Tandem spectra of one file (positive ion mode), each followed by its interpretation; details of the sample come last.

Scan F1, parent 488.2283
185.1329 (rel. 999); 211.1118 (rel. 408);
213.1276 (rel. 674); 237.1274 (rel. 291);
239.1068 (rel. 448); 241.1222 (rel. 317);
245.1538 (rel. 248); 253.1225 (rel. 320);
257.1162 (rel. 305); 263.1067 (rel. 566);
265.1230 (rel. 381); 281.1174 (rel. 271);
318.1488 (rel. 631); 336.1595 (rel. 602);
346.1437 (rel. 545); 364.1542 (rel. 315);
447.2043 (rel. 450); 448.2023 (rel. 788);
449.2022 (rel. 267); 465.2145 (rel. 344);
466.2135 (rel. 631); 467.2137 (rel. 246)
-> Composition C26H34NO8+; not identified further. tR 12.2 min.
Peaks:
  m/z 447.2043 C24H31O8+ (C2H3N lost)
  m/z 364.1542 C19H24O7+•
  m/z 346.1437 C19H22O6+•
  m/z 336.1595 C21H22NO3+ (C5H12O5 lost)
  m/z 281.1174 C18H17O3+
  m/z 265.1230 C18H17O2+
  m/z 263.1067 C18H15O2+
  m/z 253.1225 C17H17O2+
  m/z 245.1538 C16H21O2+
  m/z 241.1222 C16H17O2+
  m/z 239.1068 C16H15O2+
  m/z 237.1274 C17H17O+
  m/z 213.1276 C15H17O+
  m/z 211.1118 C15H15O+
  m/z 185.1329 C14H17+

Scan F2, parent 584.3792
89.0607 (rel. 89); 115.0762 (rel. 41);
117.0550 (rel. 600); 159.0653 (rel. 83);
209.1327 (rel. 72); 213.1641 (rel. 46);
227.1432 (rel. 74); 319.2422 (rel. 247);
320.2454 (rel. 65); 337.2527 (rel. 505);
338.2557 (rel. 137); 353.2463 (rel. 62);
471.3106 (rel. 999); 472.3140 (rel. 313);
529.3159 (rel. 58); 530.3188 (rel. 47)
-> C31H54NO9+; most likely C31H50O9 as [M+NH4]+. No structure assigned. Class: Steroids and steroid derivatives. tR 12.2 min.
Peaks:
  m/z 471.3106 C29H43O5+ (C2H11NO4 lost)
  m/z 319.2422 C24H31+
  m/z 227.1432 C16H19O+
  m/z 213.1641 C16H21+
  m/z 209.1327 C16H17+
  m/z 159.0653 C7H11O4+
  m/z 117.0550 C5H9O3+
  m/z 115.0762 C6H11O2+

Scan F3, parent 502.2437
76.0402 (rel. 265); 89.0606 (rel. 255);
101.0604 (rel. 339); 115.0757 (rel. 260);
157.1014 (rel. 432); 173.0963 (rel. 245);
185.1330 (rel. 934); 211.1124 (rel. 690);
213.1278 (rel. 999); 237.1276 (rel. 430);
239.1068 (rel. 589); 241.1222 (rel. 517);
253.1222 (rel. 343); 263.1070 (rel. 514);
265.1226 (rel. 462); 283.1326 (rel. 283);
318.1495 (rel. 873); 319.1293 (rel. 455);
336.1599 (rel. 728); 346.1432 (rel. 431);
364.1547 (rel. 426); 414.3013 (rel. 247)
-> C27H36NO8+; most likely C27H35NO8 as [M+H]+. No structure assigned. tR 12.3 min.
Peaks:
  m/z 346.1432 C19H22O6+•
  m/z 336.1599 C21H22NO3+ (C6H14O5 lost)
  m/z 265.1226 C18H17O2+
  m/z 263.1070 C18H15O2+
  m/z 253.1222 C17H17O2+
  m/z 241.1222 C16H17O2+
  m/z 239.1068 C16H15O2+
  m/z 237.1276 C17H17O+
  m/z 213.1278 C15H17O+
  m/z 211.1124 C15H15O+
  m/z 185.1330 C14H17+
  m/z 173.0963 C12H13O+
  m/z 157.1014 C12H13+
  m/z 115.0757 C6H11O2+
  m/z 101.0604 C5H9O2+
  m/z 76.0402 C2H6NO2+

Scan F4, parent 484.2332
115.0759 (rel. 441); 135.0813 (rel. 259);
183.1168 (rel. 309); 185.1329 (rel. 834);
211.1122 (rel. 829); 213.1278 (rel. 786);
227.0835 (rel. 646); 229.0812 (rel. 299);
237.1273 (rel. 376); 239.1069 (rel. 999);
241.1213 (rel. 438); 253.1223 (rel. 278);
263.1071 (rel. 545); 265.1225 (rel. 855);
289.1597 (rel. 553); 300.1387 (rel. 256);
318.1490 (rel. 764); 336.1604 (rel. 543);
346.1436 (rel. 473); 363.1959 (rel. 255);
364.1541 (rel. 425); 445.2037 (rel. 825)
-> Composition C27H34NO7+; not identified further. Another ion of the same compound would help confirm this. tR 12.3 min.
Peaks:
  m/z 364.1541 C22H22NO4+ (C5H12O3 lost)
  m/z 363.1959 C24H27O3+ (C3H7NO4 lost)
  m/z 346.1436 C19H22O6+•
  m/z 336.1604 C21H22NO3+ (C6H12O4 lost)
  m/z 318.1490 C21H20NO2+ (C6H14O5 lost)
  m/z 289.1597 C21H21O+ (C6H13NO6 lost)
  m/z 265.1225 C18H17O2+
  m/z 263.1071 C18H15O2+
  m/z 253.1223 C17H17O2+
  m/z 239.1069 C16H15O2+
  m/z 237.1273 C17H17O+
  m/z 213.1278 C15H17O+
  m/z 211.1122 C15H15O+
  m/z 185.1329 C14H17+
  m/z 183.1168 C14H15+
  m/z 135.0813 C9H11O+
  m/z 115.0759 C6H11O2+

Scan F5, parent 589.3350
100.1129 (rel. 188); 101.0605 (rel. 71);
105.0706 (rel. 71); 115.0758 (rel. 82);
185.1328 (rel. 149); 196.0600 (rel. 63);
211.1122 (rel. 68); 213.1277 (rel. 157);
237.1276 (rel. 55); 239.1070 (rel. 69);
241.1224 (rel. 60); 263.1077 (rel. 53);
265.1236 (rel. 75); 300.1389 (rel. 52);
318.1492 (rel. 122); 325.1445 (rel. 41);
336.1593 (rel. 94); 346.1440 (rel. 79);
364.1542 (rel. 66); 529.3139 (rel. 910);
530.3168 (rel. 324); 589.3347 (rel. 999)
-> C31H50NaO9+; most likely C31H50O9 as [M+Na]+. No structure assigned. Class: Steroids and steroid derivatives. tR 12.3 min.
Peaks:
  m/z 589.3347 precursor
  m/z 529.3139 C29H46NaO7+ (C2H4O2 lost)
  m/z 336.1593 C18H24O6+•
  m/z 265.1236 C18H17O2+
  m/z 263.1077 C18H15O2+
  m/z 241.1224 C16H17O2+
  m/z 239.1070 C16H15O2+
  m/z 237.1276 C17H17O+
  m/z 213.1277 C15H17O+
  m/z 211.1122 C15H15O+
  m/z 185.1328 C14H17+
  m/z 115.0758 C6H11O2+
  m/z 105.0706 C8H9+
  m/z 101.0605 C5H9O2+

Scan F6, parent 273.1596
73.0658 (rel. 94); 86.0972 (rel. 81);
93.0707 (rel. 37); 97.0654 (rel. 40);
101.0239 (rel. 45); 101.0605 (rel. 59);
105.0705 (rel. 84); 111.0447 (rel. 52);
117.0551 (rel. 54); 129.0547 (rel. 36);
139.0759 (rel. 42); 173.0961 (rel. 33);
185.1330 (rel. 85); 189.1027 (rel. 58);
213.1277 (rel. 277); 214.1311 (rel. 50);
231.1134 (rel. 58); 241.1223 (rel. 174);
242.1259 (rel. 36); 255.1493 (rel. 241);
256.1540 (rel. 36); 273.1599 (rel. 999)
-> C16H21N2O2+; most likely C16H20N2O2 as [M+H]+. No structure assigned. tR 12.4 min.
Peaks:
  m/z 273.1599 precursor
  m/z 255.1493 C16H19N2O+ (H2O lost)
  m/z 231.1134 C13H15N2O2+ (C3H6 lost)
  m/z 213.1277 C15H17O+ (CH4N2O lost)
  m/z 189.1027 C11H13N2O+ (C5H8O lost)
  m/z 185.1330 C14H17+ (C2H4N2O2 lost)
  m/z 173.0961 C12H13O+ (C4H8N2O lost)
  m/z 139.0759 C8H11O2+ (C8H10N2 lost)
  m/z 111.0447 C6H7O2+ (C10H14N2 lost)
  m/z 105.0705 C8H9+ (C8H12N2O2 lost)
  m/z 101.0605 C5H9O2+ (C11H12N2 lost)
  m/z 97.0654 C6H9O+ (C10H12N2O lost)
  m/z 93.0707 C7H9+ (C9H12N2O2 lost)
  m/z 86.0972 C5H12N+ (C11H9NO2 lost)
  m/z 73.0658 C4H9O+

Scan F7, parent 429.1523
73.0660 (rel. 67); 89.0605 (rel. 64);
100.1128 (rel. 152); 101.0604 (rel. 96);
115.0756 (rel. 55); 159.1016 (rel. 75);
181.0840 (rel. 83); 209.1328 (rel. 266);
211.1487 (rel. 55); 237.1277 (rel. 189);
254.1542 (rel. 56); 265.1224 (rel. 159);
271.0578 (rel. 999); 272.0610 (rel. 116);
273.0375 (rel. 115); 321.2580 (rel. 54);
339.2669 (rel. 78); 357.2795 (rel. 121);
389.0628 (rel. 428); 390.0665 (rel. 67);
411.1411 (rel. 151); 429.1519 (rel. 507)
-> C21H26NaO8+; most likely C21H26O8 as [M+Na]+. No structure assigned. tR 12.4 min.
Peaks:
  m/z 429.1519 precursor
  m/z 273.0375 C12H10NaO6+ (C9H16O2 lost)
  m/z 271.0578 C13H12NaO5+ (C8H14O3 lost)
  m/z 265.1224 C18H17O2+ (C3H9NaO6 lost)
  m/z 237.1277 C17H17O+ (C4H9NaO7 lost)
  m/z 211.1487 C16H19+
  m/z 209.1328 C16H17+
  m/z 181.0840 C8H14NaO3+
  m/z 159.1016 C8H15O3+
  m/z 115.0756 C6H11O2+
  m/z 101.0604 C5H9O2+
  m/z 89.0605 C4H9O2+
  m/z 73.0660 C4H9O+

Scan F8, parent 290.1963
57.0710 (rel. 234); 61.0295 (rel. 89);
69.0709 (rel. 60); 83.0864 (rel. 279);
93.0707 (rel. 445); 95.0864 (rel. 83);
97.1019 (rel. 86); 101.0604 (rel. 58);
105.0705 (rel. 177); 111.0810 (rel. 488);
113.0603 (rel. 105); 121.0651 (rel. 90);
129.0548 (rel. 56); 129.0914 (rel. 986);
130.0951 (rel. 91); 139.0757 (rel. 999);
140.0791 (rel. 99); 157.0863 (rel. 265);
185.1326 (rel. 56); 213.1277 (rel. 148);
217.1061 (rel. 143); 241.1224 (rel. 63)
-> C14H28NO5+; most likely C14H24O5 as [M+NH4]+. No structure assigned. tR 12.4 min.
Peaks:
  m/z 157.0863 C8H13O3+ (C6H15NO2 lost)
  m/z 139.0757 C8H11O2+ (C6H17NO3 lost)
  m/z 129.0914 C7H13O2+ (C7H15NO3 lost)
  m/z 129.0548 C6H9O3+ (C8H19NO2 lost)
  m/z 121.0651 C8H9O+ (C6H19NO4 lost)
  m/z 113.0603 C6H9O2+ (C8H19NO3 lost)
  m/z 111.0810 C7H11O+ (C7H17NO4 lost)
  m/z 105.0705 C8H9+ (C6H19NO5 lost)
  m/z 101.0604 C5H9O2+ (C9H19NO3 lost)
  m/z 97.1019 C7H13+ (C7H15NO5 lost)
  m/z 95.0864 C7H11+ (C7H17NO5 lost)
  m/z 93.0707 C7H9+ (C7H19NO5 lost)
  m/z 83.0864 C6H11+
  m/z 69.0709 C5H9+
  m/z 61.0295 C2H5O2+
  m/z 57.0710 C4H9+

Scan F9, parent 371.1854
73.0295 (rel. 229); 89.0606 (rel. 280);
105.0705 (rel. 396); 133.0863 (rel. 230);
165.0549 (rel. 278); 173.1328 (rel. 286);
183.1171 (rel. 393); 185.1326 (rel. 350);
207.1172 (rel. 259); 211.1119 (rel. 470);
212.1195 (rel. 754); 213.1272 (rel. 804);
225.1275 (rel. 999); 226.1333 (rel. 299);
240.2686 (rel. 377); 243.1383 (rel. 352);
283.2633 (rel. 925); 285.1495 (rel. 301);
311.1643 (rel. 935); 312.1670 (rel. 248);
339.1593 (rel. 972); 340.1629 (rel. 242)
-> C22H27O5+; most likely C22H26O5 as [M+H]+. No structure assigned. tR 12.6 min.
Peaks:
  m/z 339.1593 C21H23O4+ (CH4O lost)
  m/z 311.1643 C20H23O3+ (C2H4O2 lost)
  m/z 285.1495 C18H21O3+ (C4H6O2 lost)
  m/z 243.1383 C16H19O2+ (C6H8O3 lost)
  m/z 225.1275 C16H17O+ (C6H10O4 lost)
  m/z 213.1272 C15H17O+ (C7H10O4 lost)
  m/z 212.1195 C15H16O+•
  m/z 211.1119 C15H15O+ (C7H12O4 lost)
  m/z 207.1172 C16H15+ (C6H12O5 lost)
  m/z 185.1326 C14H17+ (C8H10O5 lost)
  m/z 183.1171 C14H15+ (C8H12O5 lost)
  m/z 173.1328 C13H17+ (C9H10O5 lost)
  m/z 165.0549 C9H9O3+
  m/z 105.0705 C8H9+
  m/z 73.0295 C3H5O2+

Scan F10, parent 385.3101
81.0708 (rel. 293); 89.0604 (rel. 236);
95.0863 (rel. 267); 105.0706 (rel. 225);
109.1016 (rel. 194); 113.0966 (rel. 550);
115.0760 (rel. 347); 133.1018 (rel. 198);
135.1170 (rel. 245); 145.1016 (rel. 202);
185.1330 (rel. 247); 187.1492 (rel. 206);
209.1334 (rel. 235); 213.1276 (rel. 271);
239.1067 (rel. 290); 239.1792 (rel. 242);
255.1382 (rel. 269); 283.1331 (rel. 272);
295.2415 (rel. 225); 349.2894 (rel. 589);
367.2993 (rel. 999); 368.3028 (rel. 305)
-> Composition C26H41O2+; not identified further. tR 12.6 min.
Peaks:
  m/z 367.2993 C26H39O+ (H2O lost)
  m/z 349.2894 C26H37+ (2 H2O lost)
  m/z 213.1276 C15H17O+ (C11H24O lost)
  m/z 209.1334 C16H17+ (C10H24O2 lost)
  m/z 187.1492 C14H19+ (C12H22O2 lost)
  m/z 185.1330 C14H17+
  m/z 145.1016 C11H13+
  m/z 135.1170 C10H15+
  m/z 133.1018 C10H13+
  m/z 115.0760 C6H11O2+
  m/z 113.0966 C7H13O+
  m/z 109.1016 C8H13+
  m/z 105.0706 C8H9+
  m/z 95.0863 C7H11+
  m/z 81.0708 C6H9+

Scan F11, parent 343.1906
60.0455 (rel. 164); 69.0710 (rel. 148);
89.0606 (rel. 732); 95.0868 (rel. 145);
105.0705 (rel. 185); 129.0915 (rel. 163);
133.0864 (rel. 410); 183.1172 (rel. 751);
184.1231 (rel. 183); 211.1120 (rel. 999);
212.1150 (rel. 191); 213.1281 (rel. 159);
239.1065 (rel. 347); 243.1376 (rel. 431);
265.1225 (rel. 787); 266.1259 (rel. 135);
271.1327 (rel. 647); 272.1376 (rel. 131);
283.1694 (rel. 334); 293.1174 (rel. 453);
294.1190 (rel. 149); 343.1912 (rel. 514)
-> Composition C21H27O4+; not identified further. tR 12.6 min.
Peaks:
  m/z 343.1912 precursor
  m/z 283.1694 C19H23O2+ (C2H4O2 lost)
  m/z 271.1327 C17H19O3+ (C4H8O lost)
  m/z 265.1225 C18H17O2+ (C3H10O2 lost)
  m/z 213.1281 C15H17O+ (C6H10O3 lost)
  m/z 211.1120 C15H15O+ (C6H12O3 lost)
  m/z 183.1172 C14H15+ (C7H12O4 lost)
  m/z 129.0915 C7H13O2+
  m/z 105.0705 C8H9+
  m/z 95.0868 C7H11+
  m/z 69.0710 C5H9+

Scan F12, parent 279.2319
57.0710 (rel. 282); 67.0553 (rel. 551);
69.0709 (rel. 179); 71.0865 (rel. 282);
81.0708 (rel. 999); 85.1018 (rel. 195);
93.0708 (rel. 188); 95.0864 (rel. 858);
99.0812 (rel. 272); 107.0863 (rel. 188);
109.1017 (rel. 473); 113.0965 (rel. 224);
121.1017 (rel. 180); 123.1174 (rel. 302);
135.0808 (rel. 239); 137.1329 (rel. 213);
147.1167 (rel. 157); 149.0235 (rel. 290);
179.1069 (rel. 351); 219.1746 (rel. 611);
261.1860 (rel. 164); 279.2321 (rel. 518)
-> Composition C18H31O2+; not identified further. tR 12.6 min.
Peaks:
  m/z 279.2321 precursor
  m/z 219.1746 C15H23O+ (C3H8O lost)
  m/z 179.1069 C11H15O2+ (C7H16 lost)
  m/z 147.1167 C11H15+ (C7H16O2 lost)
  m/z 137.1329 C10H17+ (C8H14O2 lost)
  m/z 135.0808 C9H11O+ (C9H20O lost)
  m/z 123.1174 C9H15+ (C9H16O2 lost)
  m/z 121.1017 C9H13+ (C9H18O2 lost)
  m/z 113.0965 C7H13O+ (C11H18O lost)
  m/z 109.1017 C8H13+ (C10H18O2 lost)
  m/z 107.0863 C8H11+ (C10H20O2 lost)
  m/z 99.0812 C6H11O+ (C12H20O lost)
  m/z 95.0864 C7H11+ (C11H20O2 lost)
  m/z 93.0708 C7H9+ (C11H22O2 lost)
  m/z 85.1018 C6H13+ (C12H18O2 lost)
  m/z 81.0708 C6H9+ (C12H22O2 lost)
  m/z 71.0865 C5H11+
  m/z 69.0709 C5H9+
  m/z 67.0553 C5H7+
  m/z 57.0710 C4H9+

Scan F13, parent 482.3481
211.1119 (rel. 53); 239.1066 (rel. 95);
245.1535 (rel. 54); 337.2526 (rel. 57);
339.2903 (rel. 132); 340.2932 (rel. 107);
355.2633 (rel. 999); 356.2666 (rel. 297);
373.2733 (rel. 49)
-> C27H48NO6+; most likely C27H44O6 as [M+NH4]+. No structure assigned. Class: Steroids and steroid derivatives. tR 12.6 min.
Candidates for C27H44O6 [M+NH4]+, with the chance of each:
  CCC(=O)OC1CCC2(C)C(C1)CC(O)C1C2CC(O)C2(C)C(C(C)CCC(=O)O)CCC12 (in silico) (0.15)
  CC(CCC(=O)O)C1CCC2C3C(O)CC4CC(OCC5CO5)CCC4(C)C3CC(O)C12C (0.04)
  other (0.81)
Peaks:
  m/z 355.2633 C24H35O2+ (C3H13NO4 lost)
  m/z 339.2903 C21H39O3+ (C6H9NO3 lost)
  m/z 337.2526 C24H33O+ (C3H15NO5 lost)
  m/z 245.1535 C16H21O2+
  m/z 239.1066 C16H15O2+
  m/z 211.1119 C15H15O+

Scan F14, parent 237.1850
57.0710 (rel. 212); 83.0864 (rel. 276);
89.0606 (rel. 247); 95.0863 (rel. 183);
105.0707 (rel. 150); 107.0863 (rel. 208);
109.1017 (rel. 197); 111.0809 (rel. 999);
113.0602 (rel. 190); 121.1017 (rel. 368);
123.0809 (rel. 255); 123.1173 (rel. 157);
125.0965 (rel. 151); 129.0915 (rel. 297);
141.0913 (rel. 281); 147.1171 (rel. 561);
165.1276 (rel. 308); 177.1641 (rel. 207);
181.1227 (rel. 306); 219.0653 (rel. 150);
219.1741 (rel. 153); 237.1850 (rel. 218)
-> Composition C15H25O2+; not identified further. tR 12.7 min.
Peaks:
  m/z 237.1850 precursor
  m/z 181.1227 C11H17O2+ (C4H8 lost)
  m/z 177.1641 C13H21+ (C2H4O2 lost)
  m/z 165.1276 C11H17O+ (C4H8O lost)
  m/z 147.1171 C11H15+ (C4H10O2 lost)
  m/z 141.0913 C8H13O2+ (C7H12 lost)
  m/z 129.0915 C7H13O2+ (C8H12 lost)
  m/z 125.0965 C8H13O+ (C7H12O lost)
  m/z 123.1173 C9H15+ (C6H10O2 lost)
  m/z 123.0809 C8H11O+ (C7H14O lost)
  m/z 121.1017 C9H13+ (C6H12O2 lost)
  m/z 113.0602 C6H9O2+ (C9H16 lost)
  m/z 111.0809 C7H11O+ (C8H14O lost)
  m/z 109.1017 C8H13+ (C7H12O2 lost)
  m/z 107.0863 C8H11+ (C7H14O2 lost)
  m/z 105.0707 C8H9+ (C7H16O2 lost)
  m/z 95.0863 C7H11+ (C8H14O2 lost)
  m/z 83.0864 C6H11+ (C9H14O2 lost)
  m/z 57.0710 C4H9+ (C11H16O2 lost)

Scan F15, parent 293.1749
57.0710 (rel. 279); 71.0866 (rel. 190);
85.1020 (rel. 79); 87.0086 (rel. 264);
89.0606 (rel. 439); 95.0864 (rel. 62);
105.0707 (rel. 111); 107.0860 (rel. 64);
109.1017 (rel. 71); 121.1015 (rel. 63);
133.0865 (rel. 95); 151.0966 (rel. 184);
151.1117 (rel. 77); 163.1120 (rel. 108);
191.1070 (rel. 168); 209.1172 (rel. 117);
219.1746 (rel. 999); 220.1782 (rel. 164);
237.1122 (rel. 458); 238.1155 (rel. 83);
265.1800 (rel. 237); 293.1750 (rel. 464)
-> Composition C17H25O4+; not identified further. tR 12.7 min.
Peaks:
  m/z 293.1750 precursor
  m/z 265.1800 C16H25O3+ (CO lost)
  m/z 237.1122 C13H17O4+ (C4H8 lost)
  m/z 219.1746 C15H23O+ (C2H2O3 lost)
  m/z 209.1172 C12H17O3+ (C5H8O lost)
  m/z 191.1070 C12H15O2+ (C5H10O2 lost)
  m/z 163.1120 C11H15O+ (C6H10O3 lost)
  m/z 151.1117 C10H15O+ (C7H10O3 lost)
  m/z 151.0966 C6H15O4+ (C11H10 lost)
  m/z 121.1015 C9H13+ (C8H12O4 lost)
  m/z 109.1017 C8H13+ (C9H12O4 lost)
  m/z 107.0860 C8H11+ (C9H14O4 lost)
  m/z 105.0707 C8H9+ (C9H16O4 lost)
  m/z 95.0864 C7H11+ (C10H14O4 lost)
  m/z 87.0086 C3H3O3+
  m/z 85.1020 C6H13+
  m/z 71.0866 C5H11+
  m/z 57.0710 C4H9+

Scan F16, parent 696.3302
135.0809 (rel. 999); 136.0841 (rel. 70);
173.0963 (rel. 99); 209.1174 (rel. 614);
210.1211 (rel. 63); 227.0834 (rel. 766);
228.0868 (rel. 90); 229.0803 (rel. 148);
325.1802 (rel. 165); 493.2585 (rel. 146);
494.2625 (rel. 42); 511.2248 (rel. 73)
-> C39H51ClNO8+; most likely C39H47ClO8 as [M+NH4]+. No structure assigned. Class: Benzene and substituted derivatives. tR 12.7 min.
Candidates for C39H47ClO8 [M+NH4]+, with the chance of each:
  CC(C)(c1ccc(OCC(O)CO)cc1)c1ccc(OCC(O)COc2ccc(C(C)(C)c3ccc(OCC(O)CCl)cc3)cc2)cc1 (in silico) (0.21)
  other (0.79)
Peaks:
  m/z 511.2248 C30H36ClO5+ (C9H15NO3 lost)
  m/z 227.0834 C12H16ClO2+
  m/z 209.1174 C12H17O3+
  m/z 173.0963 C12H13O+
  m/z 135.0809 C9H11O+

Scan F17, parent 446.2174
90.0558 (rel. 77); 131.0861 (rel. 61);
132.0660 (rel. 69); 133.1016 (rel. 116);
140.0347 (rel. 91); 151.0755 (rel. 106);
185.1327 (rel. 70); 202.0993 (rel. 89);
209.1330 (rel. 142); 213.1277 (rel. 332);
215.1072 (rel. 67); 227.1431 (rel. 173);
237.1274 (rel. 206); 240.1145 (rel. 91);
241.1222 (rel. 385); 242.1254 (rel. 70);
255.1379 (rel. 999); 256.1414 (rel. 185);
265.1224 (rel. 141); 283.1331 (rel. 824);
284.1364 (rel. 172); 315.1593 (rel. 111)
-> Composition C24H32NO7+; not identified further. tR 12.7 min.
Peaks:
  m/z 315.1593 C19H23O4+ (C5H9NO3 lost)
  m/z 283.1331 C18H19O3+ (C6H13NO4 lost)
  m/z 265.1224 C18H17O2+ (C6H15NO5 lost)
  m/z 255.1379 C17H19O2+ (C7H13NO5 lost)
  m/z 241.1222 C16H17O2+
  m/z 237.1274 C17H17O+
  m/z 227.1431 C16H19O+
  m/z 215.1072 C14H15O2+
  m/z 213.1277 C15H17O+
  m/z 209.1330 C16H17+
  m/z 185.1327 C14H17+
  m/z 151.0755 C9H11O2+
  m/z 140.0347 C6H6NO3+
  m/z 133.1016 C10H13+
  m/z 132.0660 C5H10NO3+
  m/z 131.0861 C10H11+
  m/z 90.0558 C3H8NO2+

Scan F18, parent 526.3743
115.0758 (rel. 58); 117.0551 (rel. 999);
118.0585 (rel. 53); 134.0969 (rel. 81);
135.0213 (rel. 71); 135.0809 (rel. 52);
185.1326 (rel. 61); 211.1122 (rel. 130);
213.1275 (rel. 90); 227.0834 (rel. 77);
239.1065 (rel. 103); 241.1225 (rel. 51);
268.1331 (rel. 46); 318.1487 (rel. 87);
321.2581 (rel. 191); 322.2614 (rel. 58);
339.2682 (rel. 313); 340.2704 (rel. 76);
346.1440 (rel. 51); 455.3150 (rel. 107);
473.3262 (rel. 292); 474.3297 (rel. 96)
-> C29H52NO7+; most likely C29H48O7 as [M+NH4]+. No structure assigned. Class: Steroids and steroid derivatives. tR 12.8 min.
Peaks:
  m/z 473.3262 C29H45O5+ (2 H2O + NH3 lost)
  m/z 268.1331 C17H18NO2+
  m/z 241.1225 C16H17O2+
  m/z 239.1065 C16H15O2+
  m/z 213.1275 C15H17O+
  m/z 211.1122 C15H15O+
  m/z 185.1326 C14H17+
  m/z 135.0809 C9H11O+
  m/z 117.0551 C5H9O3+
  m/z 115.0758 C6H11O2+

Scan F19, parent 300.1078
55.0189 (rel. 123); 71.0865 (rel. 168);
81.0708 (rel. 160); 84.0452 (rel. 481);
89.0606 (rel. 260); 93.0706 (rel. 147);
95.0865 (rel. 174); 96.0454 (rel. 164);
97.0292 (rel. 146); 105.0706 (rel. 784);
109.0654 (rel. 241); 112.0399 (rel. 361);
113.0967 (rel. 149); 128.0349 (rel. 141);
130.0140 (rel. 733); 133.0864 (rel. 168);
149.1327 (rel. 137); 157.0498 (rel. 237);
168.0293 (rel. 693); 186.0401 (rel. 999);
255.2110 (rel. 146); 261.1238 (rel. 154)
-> Ion formula probably C13H18NO7+. tR 12.8 min.
Peaks:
  m/z 186.0401 C7H8NO5+ (C6H10O2 lost)
  m/z 168.0293 C7H6NO4+ (C6H12O3 lost)
  m/z 157.0498 C7H9O4+ (C6H9NO3 lost)
  m/z 149.1327 C11H17+ (C2HNO7 lost)
  m/z 133.0864 C6H13O3+ (C7H5NO4 lost)
  m/z 130.0140 C4H4NO4+ (C9H14O3 lost)
  m/z 128.0349 C5H6NO3+ (C8H12O4 lost)
  m/z 113.0967 C7H13O+ (C6H5NO6 lost)
  m/z 112.0399 C5H6NO2+ (C8H12O5 lost)
  m/z 109.0654 C7H9O+ (C6H9NO6 lost)
  m/z 105.0706 C8H9+ (C5H9NO7 lost)
  m/z 97.0292 C5H5O2+
  m/z 96.0454 C5H6NO+
  m/z 95.0865 C7H11+
  m/z 93.0706 C7H9+
  m/z 89.0606 C4H9O2+
  m/z 84.0452 C4H6NO+
  m/z 81.0708 C6H9+
  m/z 71.0865 C5H11+
  m/z 55.0189 C3H3O+

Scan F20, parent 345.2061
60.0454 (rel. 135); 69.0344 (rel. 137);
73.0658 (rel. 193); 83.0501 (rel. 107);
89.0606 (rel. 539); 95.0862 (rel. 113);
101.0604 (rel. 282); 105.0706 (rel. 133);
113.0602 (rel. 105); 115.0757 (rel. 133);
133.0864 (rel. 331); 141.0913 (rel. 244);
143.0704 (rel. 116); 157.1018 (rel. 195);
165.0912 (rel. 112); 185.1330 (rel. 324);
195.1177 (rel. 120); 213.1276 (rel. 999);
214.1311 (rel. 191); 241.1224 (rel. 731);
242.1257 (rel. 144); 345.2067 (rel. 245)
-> Composition C21H29O4+; not identified further. tR 12.9 min.
Peaks:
  m/z 345.2067 precursor
  m/z 241.1224 C16H17O2+ (C5H12O2 lost)
  m/z 213.1276 C15H17O+ (C6H12O3 lost)
  m/z 195.1177 C15H15+ (C6H14O4 lost)
  m/z 185.1330 C14H17+ (C7H12O4 lost)
  m/z 165.0912 C10H13O2+ (C11H16O2 lost)
  m/z 157.1018 C12H13+ (C9H16O4 lost)
  m/z 143.0704 C7H11O3+
  m/z 141.0913 C8H13O2+
  m/z 115.0757 C6H11O2+
  m/z 113.0602 C6H9O2+
  m/z 105.0706 C8H9+
  m/z 101.0604 C5H9O2+
  m/z 95.0862 C7H11+
  m/z 83.0501 C5H7O+
  m/z 73.0658 C4H9O+
  m/z 69.0344 C4H5O+

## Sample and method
Source: Fusarium fujikuroi
Acquired on: Q Exactive
Study design: Fusarium fujikuroi was grown in high- or low-nitrogen ICI medium, with or without conditioned medium from Ralstonia solanacearum GMI1000 or its ralsolamycin-deficient ΔrmyA mutant. The study asks how the bacterial lipopeptide ralsolamycin changes fungal secondary metabolite production.
Treatment: conditioned medium of R. solanacearum ΔrmyA mutant (no ralsolamycin)
Medium: low-nitrogen ICI medium (6 mM NH4NO3)
Material: culture extract
Project: Fusarium
Repository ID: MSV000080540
